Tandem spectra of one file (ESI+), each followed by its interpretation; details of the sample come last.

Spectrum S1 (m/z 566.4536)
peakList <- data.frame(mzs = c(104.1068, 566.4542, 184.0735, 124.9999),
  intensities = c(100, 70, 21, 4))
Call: Composition C30H65NO6P+; not identified further. Class: Glycerophospholipids. Estimated probability 1.00. Observed at 887 s.
Assigned peaks: 566.4542 precursor | 184.0735 C5H15NO4P+ | 104.1068 C5H14NO+

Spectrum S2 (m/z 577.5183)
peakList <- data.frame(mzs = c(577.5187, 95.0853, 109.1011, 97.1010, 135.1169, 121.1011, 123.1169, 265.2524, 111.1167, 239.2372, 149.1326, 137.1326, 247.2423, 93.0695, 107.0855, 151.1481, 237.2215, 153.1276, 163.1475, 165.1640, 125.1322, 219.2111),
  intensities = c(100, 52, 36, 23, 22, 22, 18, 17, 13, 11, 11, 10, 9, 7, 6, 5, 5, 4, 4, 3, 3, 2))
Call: Composition C37H69O4+; not identified further. Class: Glycerolipids. Estimated probability 1.00. Observed at 1006 s.
Assigned peaks: 577.5187 precursor | 265.2524 C18H33O+ | 247.2423 C18H31+ | 239.2372 C16H31O+ | 237.2215 C16H29O+ | 219.2111 C16H27+ | 165.1640 C12H21+ | 163.1475 C12H19+ | 153.1276 C10H17O+ | 151.1481 C11H19+ | 149.1326 C11H17+ | 137.1326 C10H17+ | 135.1169 C10H15+ | 125.1322 C9H17+ | 123.1169 C9H15+ | 121.1011 C9H13+ | 111.1167 C8H15+ | 109.1011 C8H13+ | 107.0855 C8H11+ | 97.1010 C7H13+ | 95.0853 C7H11+ | 93.0695 C7H9+

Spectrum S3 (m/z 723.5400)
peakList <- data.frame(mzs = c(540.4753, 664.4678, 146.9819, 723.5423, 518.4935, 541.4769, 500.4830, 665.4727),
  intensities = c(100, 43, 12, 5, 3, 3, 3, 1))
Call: Lipid SM 34:2;O2 (C39H77N2O6P, [M+Na]+); chains and positions are not fixed. Estimated probability 0.98. Observed at 981 s.
Assigned peaks: 723.5423 precursor | 664.4678 C36H68NNaO6P+ loss of C3H9N | 540.4753 C34H63NNaO2+ loss of C5H14NO4P | 146.9819 C2H5NaO4P+

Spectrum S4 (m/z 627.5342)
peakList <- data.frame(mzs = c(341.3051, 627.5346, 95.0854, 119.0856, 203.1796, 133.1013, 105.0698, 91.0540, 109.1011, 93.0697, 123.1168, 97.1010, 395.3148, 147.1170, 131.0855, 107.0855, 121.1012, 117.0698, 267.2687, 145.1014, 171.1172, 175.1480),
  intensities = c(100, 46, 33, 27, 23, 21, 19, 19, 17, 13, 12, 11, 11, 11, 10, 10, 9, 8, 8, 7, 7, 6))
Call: Composition C41H71O4+; not identified further. Class: Glycerolipids. Estimated probability 0.96. Observed at 1031 s.
Assigned peaks: 627.5346 precursor | 395.3148 C24H43O4+ | 341.3051 C21H41O3+ | 267.2687 C18H35O+ | 203.1796 C15H23+ | 175.1480 C13H19+ | 171.1172 C13H15+ | 147.1170 C11H15+ | 145.1014 C11H13+ | 133.1013 C10H13+ | 131.0855 C10H11+ | 123.1168 C9H15+ | 121.1012 C9H13+ | 119.0856 C9H11+ | 117.0698 C9H9+ | 109.1011 C8H13+ | 107.0855 C8H11+ | 105.0698 C8H9+ | 97.1010 C7H13+ | 95.0854 C7H11+ | 93.0697 C7H9+ | 91.0540 C7H7+

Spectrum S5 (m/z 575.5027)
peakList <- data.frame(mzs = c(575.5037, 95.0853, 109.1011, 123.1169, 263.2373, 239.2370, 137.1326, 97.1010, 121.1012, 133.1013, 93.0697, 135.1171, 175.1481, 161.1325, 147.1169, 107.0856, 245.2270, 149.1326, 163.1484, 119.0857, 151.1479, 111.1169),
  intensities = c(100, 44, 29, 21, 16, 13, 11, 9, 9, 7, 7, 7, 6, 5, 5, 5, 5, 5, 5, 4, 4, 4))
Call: Composition C37H67O4+; not identified further. Class: Glycerolipids. Estimated probability 0.99. Observed at 912 s.
Assigned peaks: 575.5037 precursor | 263.2373 C18H31O+ | 245.2270 C18H29+ | 239.2370 C16H31O+ | 175.1481 C13H19+ | 163.1484 C12H19+ | 161.1325 C12H17+ | 151.1479 C11H19+ | 149.1326 C11H17+ | 147.1169 C11H15+ | 137.1326 C10H17+ | 135.1171 C10H15+ | 133.1013 C10H13+ | 123.1169 C9H15+ | 121.1012 C9H13+ | 119.0857 C9H11+ | 111.1169 C8H15+ | 109.1011 C8H13+ | 107.0856 C8H11+ | 97.1010 C7H13+ | 95.0853 C7H11+ | 93.0697 C7H9+

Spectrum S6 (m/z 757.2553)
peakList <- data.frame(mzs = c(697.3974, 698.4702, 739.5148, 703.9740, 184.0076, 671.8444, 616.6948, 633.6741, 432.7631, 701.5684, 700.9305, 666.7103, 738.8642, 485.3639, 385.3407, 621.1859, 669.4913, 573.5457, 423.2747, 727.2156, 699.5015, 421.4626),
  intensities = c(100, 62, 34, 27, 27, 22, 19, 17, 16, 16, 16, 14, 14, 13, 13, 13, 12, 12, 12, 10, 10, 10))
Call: Unknown. Observed at 915 s.

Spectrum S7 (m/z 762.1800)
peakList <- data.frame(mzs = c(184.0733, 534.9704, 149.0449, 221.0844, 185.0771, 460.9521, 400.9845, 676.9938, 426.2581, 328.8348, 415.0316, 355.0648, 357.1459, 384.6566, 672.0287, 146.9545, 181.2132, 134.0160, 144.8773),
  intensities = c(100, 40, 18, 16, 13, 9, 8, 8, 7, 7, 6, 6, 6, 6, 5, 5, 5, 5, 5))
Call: Unassigned. Observed at 811 s.

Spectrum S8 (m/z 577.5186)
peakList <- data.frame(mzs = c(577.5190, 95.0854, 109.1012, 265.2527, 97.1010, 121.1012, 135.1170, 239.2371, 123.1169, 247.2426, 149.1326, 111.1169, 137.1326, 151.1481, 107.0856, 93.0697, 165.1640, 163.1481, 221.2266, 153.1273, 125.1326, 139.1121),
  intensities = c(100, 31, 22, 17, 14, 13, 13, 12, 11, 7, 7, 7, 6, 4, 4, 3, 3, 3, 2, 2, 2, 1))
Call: Composition C37H69O4+; not identified further. Class: Glycerolipids. Estimated probability 1.00. Observed at 997 s.
Assigned peaks: 577.5190 precursor | 265.2527 C18H33O+ | 247.2426 C18H31+ | 239.2371 C16H31O+ | 221.2266 C16H29+ | 165.1640 C12H21+ | 163.1481 C12H19+ | 153.1273 C10H17O+ | 151.1481 C11H19+ | 149.1326 C11H17+ | 137.1326 C10H17+ | 135.1170 C10H15+ | 125.1326 C9H17+ | 123.1169 C9H15+ | 121.1012 C9H13+ | 111.1169 C8H15+ | 109.1012 C8H13+ | 107.0856 C8H11+ | 97.1010 C7H13+ | 95.0854 C7H11+ | 93.0697 C7H9+

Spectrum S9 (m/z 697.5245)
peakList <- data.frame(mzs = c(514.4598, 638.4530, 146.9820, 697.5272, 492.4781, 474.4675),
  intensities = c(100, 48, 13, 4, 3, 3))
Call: Lipid SM 32:1;O2 (C37H75N2O6P, [M+Na]+); chains and positions are not fixed. Estimated probability 0.97. Observed at 970 s.
Assigned peaks: 697.5272 precursor | 638.4530 C34H66NNaO6P+ loss of C3H9N | 514.4598 C32H61NNaO2+ loss of C5H14NO4P | 146.9820 C2H5NaO4P+

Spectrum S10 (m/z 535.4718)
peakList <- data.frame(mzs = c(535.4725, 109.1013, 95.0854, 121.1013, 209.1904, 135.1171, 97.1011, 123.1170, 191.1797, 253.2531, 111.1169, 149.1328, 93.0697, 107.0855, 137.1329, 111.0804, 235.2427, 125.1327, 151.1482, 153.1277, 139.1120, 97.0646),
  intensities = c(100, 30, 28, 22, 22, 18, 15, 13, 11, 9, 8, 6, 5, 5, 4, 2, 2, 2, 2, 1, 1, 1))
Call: Composition C34H63O4+; not identified further. Class: Glycerolipids. Estimated probability 0.95. Observed at 817 s.
Assigned peaks: 535.4725 precursor | 253.2531 C17H33O+ | 235.2427 C17H31+ | 209.1904 C14H25O+ | 191.1797 C14H23+ | 153.1277 C10H17O+ | 151.1482 C11H19+ | 149.1328 C11H17+ | 139.1120 C9H15O+ | 137.1329 C10H17+ | 135.1171 C10H15+ | 125.1327 C9H17+ | 123.1170 C9H15+ | 121.1013 C9H13+ | 111.1169 C8H15+ | 111.0804 C7H11O+ | 109.1013 C8H13+ | 107.0855 C8H11+ | 97.1011 C7H13+ | 97.0646 C6H9O+ | 95.0854 C7H11+ | 93.0697 C7H9+

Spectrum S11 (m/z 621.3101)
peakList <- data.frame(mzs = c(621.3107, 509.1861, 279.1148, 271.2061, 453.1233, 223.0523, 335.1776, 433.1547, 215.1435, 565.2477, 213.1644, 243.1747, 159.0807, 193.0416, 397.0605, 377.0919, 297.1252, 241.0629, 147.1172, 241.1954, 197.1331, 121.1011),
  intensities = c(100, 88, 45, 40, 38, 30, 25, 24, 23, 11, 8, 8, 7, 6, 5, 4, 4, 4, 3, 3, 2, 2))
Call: C33H51O7P2+; most likely C33H50O7P2 as [M+H]+. No structure assigned. Class: Benzene and substituted derivatives. Estimated probability 0.96. Observed at 769 s.
Assigned peaks: 621.3107 precursor | 565.2477 C29H43O7P2+ loss of C4H8 | 509.1861 C25H35O7P2+ loss of C8H16 | 453.1233 C21H27O7P2+ loss of C12H24 | 433.1547 C19H31O7P2+ loss of C14H20 | 397.0605 C17H19O7P2+ | 377.0919 C15H23O7P2+ | 335.1776 C19H28O3P+ | 297.1252 C15H22O4P+ | 279.1148 C15H20O3P+ | 271.2061 C19H27O+ | 243.1747 C17H23O+ | 241.0629 C11H14O4P+ | 223.0523 C11H12O3P+ | 215.1435 C15H19O+ | 213.1644 C16H21+ | 159.0807 C11H11O+
Ranked candidates for C33H50O7P2 [M+H]+: CC(C)(C)c1ccc(OP2OCC3(CO2)COP(=O)(Oc2ccc(C(C)(C)C)cc2C(C)(C)C)OC3)c(C(C)(C)C)c1, p=0.30 | CC(C)(C)c1ccc(OP2(=O)OCC3(CO2)COP(=O)(c2ccc(C(C)(C)C)cc2C(C)(C)C)OC3)c(C(C)(C)C)c1 (in silico), p=0.04 | other, p=0.66

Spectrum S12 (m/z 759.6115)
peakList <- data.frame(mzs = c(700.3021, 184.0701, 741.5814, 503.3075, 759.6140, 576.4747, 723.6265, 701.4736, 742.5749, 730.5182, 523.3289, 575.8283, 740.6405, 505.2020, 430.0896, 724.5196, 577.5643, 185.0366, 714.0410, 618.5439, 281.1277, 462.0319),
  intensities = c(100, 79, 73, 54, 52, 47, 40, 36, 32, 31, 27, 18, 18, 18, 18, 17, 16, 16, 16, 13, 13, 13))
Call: No annotation. Observed at 986 s.

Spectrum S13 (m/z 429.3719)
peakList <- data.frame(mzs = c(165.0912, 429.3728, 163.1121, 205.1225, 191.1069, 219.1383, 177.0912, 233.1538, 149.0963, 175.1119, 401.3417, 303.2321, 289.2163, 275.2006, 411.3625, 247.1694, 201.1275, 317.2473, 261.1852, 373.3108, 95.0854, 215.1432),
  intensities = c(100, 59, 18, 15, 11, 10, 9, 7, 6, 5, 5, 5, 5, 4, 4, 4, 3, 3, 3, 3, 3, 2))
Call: Composition C29H49O2+; not identified further. Class: Prenol lipids. Estimated probability 0.99. Observed at 954 s.
Assigned peaks: 429.3728 precursor | 411.3625 C29H47O+ loss of H2O | 401.3417 C27H45O2+ loss of C2H4 | 303.2321 C20H31O2+ loss of C9H18 | 289.2163 C19H29O2+ loss of C10H20 | 275.2006 C18H27O2+ loss of C11H22 | 233.1538 C15H21O2+ loss of C14H28 | 219.1383 C14H19O2+ | 205.1225 C13H17O2+ | 191.1069 C12H15O2+ | 177.0912 C11H13O2+ | 175.1119 C12H15O+ | 165.0912 C10H13O2+ | 163.1121 C11H15O+ | 149.0963 C10H13O+

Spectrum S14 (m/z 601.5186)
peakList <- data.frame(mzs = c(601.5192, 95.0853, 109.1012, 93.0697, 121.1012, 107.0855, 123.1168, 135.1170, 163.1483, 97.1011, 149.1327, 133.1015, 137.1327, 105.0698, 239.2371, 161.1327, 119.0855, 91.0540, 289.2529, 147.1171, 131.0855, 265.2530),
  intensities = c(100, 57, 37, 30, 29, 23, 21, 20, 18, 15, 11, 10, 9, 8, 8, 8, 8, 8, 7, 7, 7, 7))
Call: C39H69O4+; most likely C39H70O5 as [M+H-H2O]+. No structure assigned. Class: Glycerolipids. Estimated probability 0.96. Observed at 949 s.
Assigned peaks: 601.5192 precursor | 289.2529 C20H33O+ | 265.2530 C18H33O+ | 239.2371 C16H31O+ | 163.1483 C12H19+ | 161.1327 C12H17+ | 149.1327 C11H17+ | 147.1171 C11H15+ | 137.1327 C10H17+ | 135.1170 C10H15+ | 133.1015 C10H13+ | 131.0855 C10H11+ | 123.1168 C9H15+ | 121.1012 C9H13+ | 119.0855 C9H11+ | 109.1012 C8H13+ | 107.0855 C8H11+ | 105.0698 C8H9+ | 97.1011 C7H13+ | 95.0853 C7H11+ | 93.0697 C7H9+ | 91.0540 C7H7+

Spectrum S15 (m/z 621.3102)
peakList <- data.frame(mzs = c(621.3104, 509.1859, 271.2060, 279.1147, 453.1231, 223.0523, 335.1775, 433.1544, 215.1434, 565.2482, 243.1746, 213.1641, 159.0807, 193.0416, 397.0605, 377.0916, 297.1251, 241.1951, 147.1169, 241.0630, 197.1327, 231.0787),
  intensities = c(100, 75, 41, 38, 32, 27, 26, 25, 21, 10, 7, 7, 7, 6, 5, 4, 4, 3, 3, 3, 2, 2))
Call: C33H51O7P2+; most likely C33H50O7P2 as [M+H]+. No structure assigned. Class: Benzene and substituted derivatives. Estimated probability 0.96. Observed at 817 s.
Assigned peaks: 621.3104 precursor | 565.2482 C29H43O7P2+ loss of C4H8 | 509.1859 C25H35O7P2+ loss of C8H16 | 453.1231 C21H27O7P2+ loss of C12H24 | 433.1544 C19H31O7P2+ loss of C14H20 | 397.0605 C17H19O7P2+ | 377.0916 C15H23O7P2+ | 335.1775 C19H28O3P+ | 297.1251 C15H22O4P+ | 279.1147 C15H20O3P+ | 271.2060 C19H27O+ | 243.1746 C17H23O+ | 241.1951 C18H25+ | 223.0523 C11H12O3P+ | 215.1434 C15H19O+ | 213.1641 C16H21+ | 159.0807 C11H11O+
Ranked candidates for C33H50O7P2 [M+H]+: CC(C)(C)c1ccc(OP2OCC3(CO2)COP(=O)(Oc2ccc(C(C)(C)C)cc2C(C)(C)C)OC3)c(C(C)(C)C)c1, p=0.30 | CC(C)(C)c1ccc(OP2(=O)OCC3(CO2)COP(=O)(c2ccc(C(C)(C)C)cc2C(C)(C)C)OC3)c(C(C)(C)C)c1 (in silico), p=0.04 | other, p=0.66

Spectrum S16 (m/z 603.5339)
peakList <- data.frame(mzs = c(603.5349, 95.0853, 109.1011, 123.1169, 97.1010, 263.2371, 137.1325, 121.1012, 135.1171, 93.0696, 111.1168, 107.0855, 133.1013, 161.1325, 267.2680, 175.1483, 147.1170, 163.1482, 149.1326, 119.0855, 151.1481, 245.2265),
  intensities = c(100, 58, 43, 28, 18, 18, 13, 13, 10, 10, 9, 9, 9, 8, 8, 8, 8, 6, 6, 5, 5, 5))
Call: C39H71O4+; most likely C39H72O5 as [M+H-H2O]+. No structure assigned. Class: Glycerolipids. Estimated probability 0.92. Observed at 1038 s.
Assigned peaks: 603.5349 precursor | 267.2680 C18H35O+ | 263.2371 C18H31O+ | 245.2265 C18H29+ | 175.1483 C13H19+ | 163.1482 C12H19+ | 161.1325 C12H17+ | 151.1481 C11H19+ | 149.1326 C11H17+ | 147.1170 C11H15+ | 137.1325 C10H17+ | 135.1171 C10H15+ | 133.1013 C10H13+ | 123.1169 C9H15+ | 121.1012 C9H13+ | 119.0855 C9H11+ | 111.1168 C8H15+ | 109.1011 C8H13+ | 107.0855 C8H11+ | 97.1010 C7H13+ | 95.0853 C7H11+ | 93.0696 C7H9+

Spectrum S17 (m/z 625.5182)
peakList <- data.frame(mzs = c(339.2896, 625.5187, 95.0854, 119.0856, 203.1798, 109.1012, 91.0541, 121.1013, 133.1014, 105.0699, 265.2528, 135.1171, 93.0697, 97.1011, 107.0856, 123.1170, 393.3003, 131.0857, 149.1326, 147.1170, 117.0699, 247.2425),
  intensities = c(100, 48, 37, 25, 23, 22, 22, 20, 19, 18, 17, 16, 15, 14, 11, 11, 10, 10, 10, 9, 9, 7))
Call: C41H69O4+; most likely C41H70O5 as [M+H-H2O]+. No structure assigned. Class: Glycerolipids. Estimated probability 0.98. Observed at 920 s.
Assigned peaks: 625.5187 precursor | 393.3003 C24H41O4+ | 339.2896 C21H39O3+ | 265.2528 C18H33O+ | 247.2425 C18H31+ | 203.1798 C15H23+ | 149.1326 C11H17+ | 147.1170 C11H15+ | 135.1171 C10H15+ | 133.1014 C10H13+ | 131.0857 C10H11+ | 123.1170 C9H15+ | 121.1013 C9H13+ | 119.0856 C9H11+ | 117.0699 C9H9+ | 109.1012 C8H13+ | 107.0856 C8H11+ | 105.0699 C8H9+ | 97.1011 C7H13+ | 95.0854 C7H11+ | 93.0697 C7H9+ | 91.0541 C7H7+

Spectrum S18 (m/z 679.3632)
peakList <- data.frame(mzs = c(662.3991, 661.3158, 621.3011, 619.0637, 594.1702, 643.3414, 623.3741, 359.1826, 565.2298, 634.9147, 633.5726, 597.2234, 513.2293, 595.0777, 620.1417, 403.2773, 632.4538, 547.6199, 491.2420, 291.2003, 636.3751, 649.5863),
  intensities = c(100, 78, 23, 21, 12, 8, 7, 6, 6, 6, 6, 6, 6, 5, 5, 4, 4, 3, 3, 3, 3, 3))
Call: No confident match or formula. Observed at 781 s.

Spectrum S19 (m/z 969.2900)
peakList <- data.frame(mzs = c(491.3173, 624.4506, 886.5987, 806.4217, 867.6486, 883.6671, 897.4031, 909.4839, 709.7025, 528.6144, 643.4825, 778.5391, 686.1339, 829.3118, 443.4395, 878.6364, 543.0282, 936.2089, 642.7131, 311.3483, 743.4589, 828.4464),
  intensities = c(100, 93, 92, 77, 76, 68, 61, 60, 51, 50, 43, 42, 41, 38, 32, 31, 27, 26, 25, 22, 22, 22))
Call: No confident match or formula. Observed at 1050 s.

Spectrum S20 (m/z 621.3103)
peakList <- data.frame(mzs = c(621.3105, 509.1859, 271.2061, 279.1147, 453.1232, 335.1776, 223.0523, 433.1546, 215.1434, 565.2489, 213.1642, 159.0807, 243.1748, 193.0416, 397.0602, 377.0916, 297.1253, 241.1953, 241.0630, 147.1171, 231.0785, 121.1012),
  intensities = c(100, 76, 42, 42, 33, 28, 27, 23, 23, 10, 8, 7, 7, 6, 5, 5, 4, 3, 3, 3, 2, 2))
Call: C33H51O7P2+; most likely C33H50O7P2 as [M+H]+. No structure assigned. Class: Benzene and substituted derivatives. Estimated probability 0.96. Observed at 808 s.
Assigned peaks: 621.3105 precursor | 565.2489 C29H43O7P2+ loss of C4H8 | 509.1859 C25H35O7P2+ loss of C8H16 | 453.1232 C21H27O7P2+ loss of C12H24 | 433.1546 C19H31O7P2+ loss of C14H20 | 397.0602 C17H19O7P2+ | 377.0916 C15H23O7P2+ | 335.1776 C19H28O3P+ | 297.1253 C15H22O4P+ | 279.1147 C15H20O3P+ | 271.2061 C19H27O+ | 243.1748 C17H23O+ | 241.1953 C18H25+ | 223.0523 C11H12O3P+ | 215.1434 C15H19O+ | 213.1642 C16H21+ | 159.0807 C11H11O+
Ranked candidates for C33H50O7P2 [M+H]+: CC(C)(C)c1ccc(OP2OCC3(CO2)COP(=O)(Oc2ccc(C(C)(C)C)cc2C(C)(C)C)OC3)c(C(C)(C)C)c1, p=0.30 | CC(C)(C)c1ccc(OP2(=O)OCC3(CO2)COP(=O)(c2ccc(C(C)(C)C)cc2C(C)(C)C)OC3)c(C(C)(C)C)c1 (in silico), p=0.04 | other, p=0.66

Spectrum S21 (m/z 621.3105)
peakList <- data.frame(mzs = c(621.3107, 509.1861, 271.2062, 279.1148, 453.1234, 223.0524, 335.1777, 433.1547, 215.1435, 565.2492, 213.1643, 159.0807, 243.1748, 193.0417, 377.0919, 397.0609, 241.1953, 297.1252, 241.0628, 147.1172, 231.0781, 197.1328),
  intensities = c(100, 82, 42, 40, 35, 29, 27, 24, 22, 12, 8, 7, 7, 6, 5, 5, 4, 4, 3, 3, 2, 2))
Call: C33H51O7P2+; most likely C33H50O7P2 as [M+H]+. No structure assigned. Class: Benzene and substituted derivatives. Estimated probability 0.96. Observed at 798 s.
Assigned peaks: 621.3107 precursor | 565.2492 C29H43O7P2+ loss of C4H8 | 509.1861 C25H35O7P2+ loss of C8H16 | 453.1234 C21H27O7P2+ loss of C12H24 | 433.1547 C19H31O7P2+ loss of C14H20 | 397.0609 C17H19O7P2+ | 377.0919 C15H23O7P2+ | 335.1777 C19H28O3P+ | 297.1252 C15H22O4P+ | 279.1148 C15H20O3P+ | 271.2062 C19H27O+ | 243.1748 C17H23O+ | 241.1953 C18H25+ | 223.0524 C11H12O3P+ | 215.1435 C15H19O+ | 213.1643 C16H21+ | 159.0807 C11H11O+
Ranked candidates for C33H50O7P2 [M+H]+: CC(C)(C)c1ccc(OP2OCC3(CO2)COP(=O)(Oc2ccc(C(C)(C)C)cc2C(C)(C)C)OC3)c(C(C)(C)C)c1, p=0.30 | CC(C)(C)c1ccc(OP2(=O)OCC3(CO2)COP(=O)(c2ccc(C(C)(C)C)cc2C(C)(C)C)OC3)c(C(C)(C)C)c1 (in silico), p=0.04 | other, p=0.66

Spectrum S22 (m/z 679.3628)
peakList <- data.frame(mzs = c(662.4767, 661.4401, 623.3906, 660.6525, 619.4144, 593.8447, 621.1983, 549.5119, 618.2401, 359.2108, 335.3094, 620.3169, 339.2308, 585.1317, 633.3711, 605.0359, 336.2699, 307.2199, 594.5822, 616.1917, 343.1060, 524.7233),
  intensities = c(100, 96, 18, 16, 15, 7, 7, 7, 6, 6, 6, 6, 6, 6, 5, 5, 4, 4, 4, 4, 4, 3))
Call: No annotation. Observed at 900 s.

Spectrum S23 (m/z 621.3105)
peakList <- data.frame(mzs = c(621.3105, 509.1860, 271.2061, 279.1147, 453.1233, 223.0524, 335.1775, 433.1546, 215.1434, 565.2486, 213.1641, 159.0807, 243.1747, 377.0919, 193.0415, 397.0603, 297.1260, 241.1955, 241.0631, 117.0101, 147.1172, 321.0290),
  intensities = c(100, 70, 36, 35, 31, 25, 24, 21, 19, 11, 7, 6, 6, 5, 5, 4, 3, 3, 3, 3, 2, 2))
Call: C33H51O7P2+; most likely C33H50O7P2 as [M+H]+. No structure assigned. Class: Benzene and substituted derivatives. Estimated probability 0.96. Observed at 789 s.
Assigned peaks: 621.3105 precursor | 565.2486 C29H43O7P2+ loss of C4H8 | 509.1860 C25H35O7P2+ loss of C8H16 | 453.1233 C21H27O7P2+ loss of C12H24 | 433.1546 C19H31O7P2+ loss of C14H20 | 397.0603 C17H19O7P2+ | 377.0919 C15H23O7P2+ | 335.1775 C19H28O3P+ | 297.1260 C15H22O4P+ | 279.1147 C15H20O3P+ | 271.2061 C19H27O+ | 243.1747 C17H23O+ | 241.1955 C18H25+ | 223.0524 C11H12O3P+ | 215.1434 C15H19O+ | 213.1641 C16H21+ | 159.0807 C11H11O+
Ranked candidates for C33H50O7P2 [M+H]+: CC(C)(C)c1ccc(OP2OCC3(CO2)COP(=O)(Oc2ccc(C(C)(C)C)cc2C(C)(C)C)OC3)c(C(C)(C)C)c1, p=0.30 | CC(C)(C)c1ccc(OP2(=O)OCC3(CO2)COP(=O)(c2ccc(C(C)(C)C)cc2C(C)(C)C)OC3)c(C(C)(C)C)c1 (in silico), p=0.04 | other, p=0.66

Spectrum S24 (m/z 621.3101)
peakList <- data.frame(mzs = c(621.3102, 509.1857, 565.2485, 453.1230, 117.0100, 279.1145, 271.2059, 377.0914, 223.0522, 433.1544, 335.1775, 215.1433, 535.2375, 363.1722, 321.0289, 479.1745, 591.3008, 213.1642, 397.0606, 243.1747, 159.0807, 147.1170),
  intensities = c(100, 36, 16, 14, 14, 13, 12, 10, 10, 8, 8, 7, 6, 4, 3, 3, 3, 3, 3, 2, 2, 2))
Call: C33H51O7P2+; most likely C33H50O7P2 as [M+H]+. No structure assigned. Class: Benzene and substituted derivatives. Estimated probability 0.94. Observed at 778 s.
Assigned peaks: 621.3102 precursor | 591.3008 C32H49O6P2+ loss of CH2O | 565.2485 C29H43O7P2+ loss of C4H8 | 535.2375 C28H41O6P2+ loss of C5H10O | 509.1857 C25H35O7P2+ loss of C8H16 | 479.1745 C24H33O6P2+ loss of C9H18O | 453.1230 C21H27O7P2+ loss of C12H24 | 433.1544 C19H31O7P2+ loss of C14H20 | 397.0606 C17H19O7P2+ | 377.0914 C15H23O7P2+ | 363.1722 C20H28O4P+ | 335.1775 C19H28O3P+ | 321.0289 C11H15O7P2+ | 279.1145 C15H20O3P+ | 271.2059 C19H27O+ | 243.1747 C17H23O+ | 223.0522 C11H12O3P+ | 215.1433 C15H19O+ | 213.1642 C16H21+ | 159.0807 C11H11O+ | 147.1170 C11H15+
Ranked candidates for C33H50O7P2 [M+H]+: CC(C)(C)c1ccc(OP2OCC3(CO2)COP(=O)(Oc2ccc(C(C)(C)C)cc2C(C)(C)C)OC3)c(C(C)(C)C)c1, p=0.30 | CC(C)(C)c1ccc(OP2(=O)OCC3(CO2)COP(=O)(c2ccc(C(C)(C)C)cc2C(C)(C)C)OC3)c(C(C)(C)C)c1 (in silico), p=0.04 | other, p=0.66

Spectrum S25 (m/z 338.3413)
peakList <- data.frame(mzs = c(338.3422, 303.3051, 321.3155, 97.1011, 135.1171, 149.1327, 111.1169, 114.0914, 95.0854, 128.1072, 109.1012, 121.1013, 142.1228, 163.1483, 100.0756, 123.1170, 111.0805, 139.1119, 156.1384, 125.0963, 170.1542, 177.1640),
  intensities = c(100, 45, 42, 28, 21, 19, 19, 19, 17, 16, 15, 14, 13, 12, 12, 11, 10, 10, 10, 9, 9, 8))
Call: C22H44NO+; most likely C22H43NO as [M+H]+. No structure assigned. Class: Fatty Acyls. Estimated probability 0.97. Observed at 831 s.
Assigned peaks: 338.3422 precursor | 321.3155 C22H41O+ loss of NH3 | 303.3051 C22H39+ loss of H2O + NH3 | 177.1640 C13H21+ loss of C9H23NO | 170.1542 C10H20NO+ loss of C12H24 | 163.1483 C12H19+ loss of C10H25NO | 156.1384 C9H18NO+ loss of C13H26 | 149.1327 C11H17+ loss of C11H27NO | 142.1228 C8H16NO+ loss of C14H28 | 139.1119 C9H15O+ loss of C13H29N | 135.1171 C10H15+ | 128.1072 C7H14NO+ | 125.0963 C8H13O+ | 123.1170 C9H15+ | 121.1013 C9H13+ | 114.0914 C6H12NO+ | 111.1169 C8H15+ | 111.0805 C7H11O+ | 109.1012 C8H13+ | 100.0756 C5H10NO+ | 97.1011 C7H13+ | 95.0854 C7H11+

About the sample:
Sample origin: Homo sapiens
Acquired on: LTQ Velos ETD
Run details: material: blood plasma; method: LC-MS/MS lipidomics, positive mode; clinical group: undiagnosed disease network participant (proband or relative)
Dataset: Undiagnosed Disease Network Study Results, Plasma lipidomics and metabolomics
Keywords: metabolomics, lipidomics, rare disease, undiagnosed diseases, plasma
